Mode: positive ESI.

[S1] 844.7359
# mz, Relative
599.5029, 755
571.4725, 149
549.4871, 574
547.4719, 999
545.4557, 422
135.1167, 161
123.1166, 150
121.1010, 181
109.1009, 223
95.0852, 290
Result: Level 3: TG 50:4 | C53H94O6 | [M+NH4]+. Elutes at 26.9 min.
Peak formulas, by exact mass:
- 95.0852: C7H11+
- 109.1009: C8H13+
- 121.1010: C9H13+
- 123.1166: C9H15+
- 135.1167: C10H15+
- 545.4557: C35H61O4+
- 547.4719: C35H63O4+
- 549.4871: C35H65O4+
- 571.4725: C37H63O4+
- 599.5029: C39H67O4+

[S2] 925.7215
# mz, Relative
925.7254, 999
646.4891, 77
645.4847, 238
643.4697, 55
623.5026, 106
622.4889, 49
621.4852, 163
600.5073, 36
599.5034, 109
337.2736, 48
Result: Likely formula C59H98O6 ([M+Na]+, ion C59H98NaO6+). Likely class: Glycerolipids. Elutes at 26.8 min.
Peak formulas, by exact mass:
- 337.2736: C21H37O3+
- 599.5034: C39H67O4+
- 623.5026: C41H67O4+
- 925.7254: C59H98NaO6+ precursor

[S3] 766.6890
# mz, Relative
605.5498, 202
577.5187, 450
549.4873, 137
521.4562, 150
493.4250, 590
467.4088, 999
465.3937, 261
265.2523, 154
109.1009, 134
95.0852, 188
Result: Level 3: TG 44:1 | C47H88O6 | [M+NH4]+. Elutes at 26.7 min.
Peak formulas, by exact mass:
- 95.0852: C7H11+
- 109.1009: C8H13+
- 265.2523: C18H33O+
- 465.3937: C29H53O4+
- 467.4088: C29H55O4+
- 493.4250: C31H57O4+
- 521.4562: C33H61O4+
- 549.4873: C35H65O4+
- 577.5187: C37H69O4+
- 605.5498: C39H73O4+

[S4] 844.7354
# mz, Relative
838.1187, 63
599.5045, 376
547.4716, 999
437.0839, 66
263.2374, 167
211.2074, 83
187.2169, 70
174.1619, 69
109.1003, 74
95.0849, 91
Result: Level 3: TG 50:4 | C53H94O6 | [M+NH4]+. Only the total of carbons and double bonds is known. Elutes at 26.8 min.
Peak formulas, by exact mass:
- 95.0849: C7H11+
- 109.1003: C8H13+
- 263.2374: C18H31O+
- 547.4716: C35H63O4+

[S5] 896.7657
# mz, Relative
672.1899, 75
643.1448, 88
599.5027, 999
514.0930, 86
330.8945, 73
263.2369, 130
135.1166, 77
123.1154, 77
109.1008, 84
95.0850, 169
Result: Lipid: TG 54:6 (C57H98O6, [M+NH4]+). Elutes at 26.8 min.
Peak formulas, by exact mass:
- 95.0850: C7H11+
- 109.1008: C8H13+
- 135.1166: C10H15+
- 263.2369: C18H31O+
- 599.5027: C39H67O4+

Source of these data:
Species: Homo sapiens
Instrument: LTQ Velos ETD
Material: blood plasma
Method: LC-MS/MS lipidomics, positive mode
Data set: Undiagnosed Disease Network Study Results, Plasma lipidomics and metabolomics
